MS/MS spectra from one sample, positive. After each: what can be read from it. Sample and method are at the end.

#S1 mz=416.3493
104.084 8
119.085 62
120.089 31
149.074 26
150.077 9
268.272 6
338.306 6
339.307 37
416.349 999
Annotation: Unassigned. Elutes at 300 s. Collision energy 25.

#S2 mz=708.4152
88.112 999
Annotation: Not annotated. Elutes at 305 s. Collision energy 25.

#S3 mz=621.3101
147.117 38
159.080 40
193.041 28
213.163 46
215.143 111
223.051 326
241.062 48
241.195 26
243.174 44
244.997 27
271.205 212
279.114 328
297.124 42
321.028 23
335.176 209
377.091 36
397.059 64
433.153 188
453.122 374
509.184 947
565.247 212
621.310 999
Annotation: Ion C33H51O7P2+, likely [M+H]+ of C33H50O7P2; structure open. Class: Benzene and substituted derivatives. Estimated probability 0.96. Elutes at 306 s. Collision energy 25.
Chance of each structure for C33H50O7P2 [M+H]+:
  0.30 CC(C)(C)c1ccc(OP2OCC3(CO2)COP(=O)(Oc2ccc(C(C)(C)C)cc2C(C)(C)C)OC3)c(C(C)(C)C)c1
  0.04 CC(C)(C)c1ccc(OP2(=O)OCC3(CO2)COP(=O)(c2ccc(C(C)(C)C)cc2C(C)(C)C)OC3)c(C(C)(C)C)c1 (in silico)
  0.66 not listed
Peak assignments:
  m/z 621.310 precursor
  m/z 565.247 C29H43O7P2+
  m/z 509.184 C25H35O7P2+
  m/z 453.122 C21H27O7P2+
  m/z 433.153 C19H31O7P2+
  m/z 397.059 C17H19O7P2+
  m/z 335.176 C12H33O6P2+
  m/z 297.124 C15H22O4P+
  m/z 243.174 C17H23O+
  m/z 241.062 C11H14O4P+
  m/z 223.051 C11H12O3P+
  m/z 215.143 C15H19O+
  m/z 213.163 C16H21+
  m/z 159.080 C11H11O+
  m/z 147.117 C11H15+

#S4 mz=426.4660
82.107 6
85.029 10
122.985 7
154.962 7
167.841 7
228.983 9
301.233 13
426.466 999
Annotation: Unknown. Elutes at 304 s. Collision energy 25.

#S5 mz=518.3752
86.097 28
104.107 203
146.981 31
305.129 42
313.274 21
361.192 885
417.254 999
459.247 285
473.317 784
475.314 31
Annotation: Unknown. Elutes at 305 s. Collision energy 25.

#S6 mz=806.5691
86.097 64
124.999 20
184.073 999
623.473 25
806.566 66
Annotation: [M+H]+ of PC 38:6, C46H80NO8P (rule-based lipid annotation). Elutes at 305 s. Collision energy 25.
Peak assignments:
  m/z 806.566 precursor
  m/z 184.073 C5H15NO4P+
  m/z 86.097 C5H12N+

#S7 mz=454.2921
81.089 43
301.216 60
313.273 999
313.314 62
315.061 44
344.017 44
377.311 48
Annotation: LPE 16:0, C21H44NO7P, [M+H]+; lysophosphatidylethanolamine by its class-specific fragments. Elutes at 304 s. Collision energy 25.
Peak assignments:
  m/z 301.216 C20H29O2+

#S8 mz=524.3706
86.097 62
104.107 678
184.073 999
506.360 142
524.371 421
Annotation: lysophosphatidylcholine; LPC 18:0; C26H54NO7P; [M+H]+. Branching and the place of the chain on the backbone are not determined. Elutes at 299 s. Collision energy 25.
Peak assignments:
  m/z 524.371 precursor
  m/z 506.360 C26H53NO6P+
  m/z 184.073 C5H15NO4P+
  m/z 104.107 C5H14NO+
  m/z 86.097 C5H12N+

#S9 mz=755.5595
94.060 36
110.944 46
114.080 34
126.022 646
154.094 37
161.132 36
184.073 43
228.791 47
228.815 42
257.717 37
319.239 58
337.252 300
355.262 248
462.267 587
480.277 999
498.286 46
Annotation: Unknown. Elutes at 299 s. Collision energy 25.

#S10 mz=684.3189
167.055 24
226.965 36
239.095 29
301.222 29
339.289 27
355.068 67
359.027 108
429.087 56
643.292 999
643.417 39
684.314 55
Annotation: Not annotated. Elutes at 299 s. Collision energy 25.

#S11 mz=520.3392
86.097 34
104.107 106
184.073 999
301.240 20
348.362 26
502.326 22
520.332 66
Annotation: Lipid: LPC 18:2 (C26H50NO7P, [M+H]+). Double-bond position and branching are not determined. Elutes at 300 s. Collision energy 25.
Peak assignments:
  m/z 184.073 C5H15NO4P+
  m/z 104.107 C5H14NO+

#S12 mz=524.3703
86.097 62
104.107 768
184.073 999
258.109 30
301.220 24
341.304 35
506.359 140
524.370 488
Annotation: lysophosphatidylcholine; LPC 18:0; C26H54NO7P; [M+H]+. Branching and the place of the chain on the backbone are not determined. Elutes at 306 s. Collision energy 25.
Peak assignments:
  m/z 524.370 precursor
  m/z 506.359 C26H53NO6P+
  m/z 184.073 C5H15NO4P+
  m/z 104.107 C5H14NO+
  m/z 86.097 C5H12N+

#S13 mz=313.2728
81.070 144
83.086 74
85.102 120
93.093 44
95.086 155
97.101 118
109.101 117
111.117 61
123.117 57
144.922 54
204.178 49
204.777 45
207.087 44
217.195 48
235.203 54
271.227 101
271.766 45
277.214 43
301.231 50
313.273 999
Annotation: Ion formula C19H37O3+; adduct and structure open. May be an in-source fragment. Estimated probability 1.00. Elutes at 302 s. Collision energy 25.
Peak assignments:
  m/z 313.273 precursor
  m/z 271.227 C16H31O3+
  m/z 217.195 C16H25+
  m/z 123.117 C9H15+
  m/z 111.117 C8H15+
  m/z 109.101 C8H13+
  m/z 97.101 C7H13+
  m/z 95.086 C7H11+
  m/z 85.102 C6H13+
  m/z 83.086 C6H11+
  m/z 81.070 C6H9+

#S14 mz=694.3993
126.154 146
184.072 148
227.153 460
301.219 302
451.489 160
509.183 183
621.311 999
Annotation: No confident match or formula. Elutes at 299 s. Collision energy 25.

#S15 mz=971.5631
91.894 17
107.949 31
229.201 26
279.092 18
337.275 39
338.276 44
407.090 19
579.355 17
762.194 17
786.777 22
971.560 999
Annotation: No annotation. Elutes at 302 s. Collision energy 25.

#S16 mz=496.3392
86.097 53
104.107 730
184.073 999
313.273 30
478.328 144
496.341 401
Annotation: Level 3: LPC 16:0 | C24H50NO7P | [M+H]+. Branching and the place of the chain on the backbone are not determined. Elutes at 306 s. Collision energy 25.
Peak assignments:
  m/z 496.341 precursor
  m/z 478.328 C24H49NO6P+
  m/z 184.073 C5H15NO4P+
  m/z 104.107 C5H14NO+
  m/z 86.097 C5H12N+

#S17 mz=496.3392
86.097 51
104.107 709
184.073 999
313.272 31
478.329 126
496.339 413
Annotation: [M+H]+ of LPC 16:0, C24H50NO7P (rule-based lipid annotation). Elutes at 299 s. Collision energy 25.
Peak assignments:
  m/z 496.339 precursor
  m/z 478.329 C24H49NO6P+
  m/z 184.073 C5H15NO4P+
  m/z 104.107 C5H14NO+
  m/z 86.097 C5H12N+

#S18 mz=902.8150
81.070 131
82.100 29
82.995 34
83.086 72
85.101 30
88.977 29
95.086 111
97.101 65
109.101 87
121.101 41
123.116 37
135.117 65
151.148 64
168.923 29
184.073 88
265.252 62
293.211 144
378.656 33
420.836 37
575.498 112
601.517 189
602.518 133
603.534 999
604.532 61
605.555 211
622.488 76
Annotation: Lipid: TG 54:3 (C57H104O6, [M+NH4]+). Elutes at 306 s. Collision energy 25.
Peak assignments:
  m/z 604.532 C38H70NO4+
  m/z 603.534 C39H71O4+
  m/z 293.211 C18H29O3+
  m/z 265.252 C18H33O+
  m/z 151.148 C11H19+
  m/z 135.117 C10H15+
  m/z 121.101 C9H13+
  m/z 109.101 C8H13+
  m/z 97.101 C7H13+
  m/z 95.086 C7H11+
  m/z 83.086 C6H11+
  m/z 81.070 C6H9+

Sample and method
Sample origin: Mus musculus
MS platform: Thermo Q Exactive Plus Orbitrap
This injection: method: positive mode, reversed phase C18; treatment: 24 h fasting, no NAC; genotype: wild type; material: liver; chromatography: Reversed phase; ACQUITY UPLC CSH C18 (100 x 2.1mm,1.7um)
Title: Lipidomics study on the effect of LBP protein on hepatic lipid composition in mice
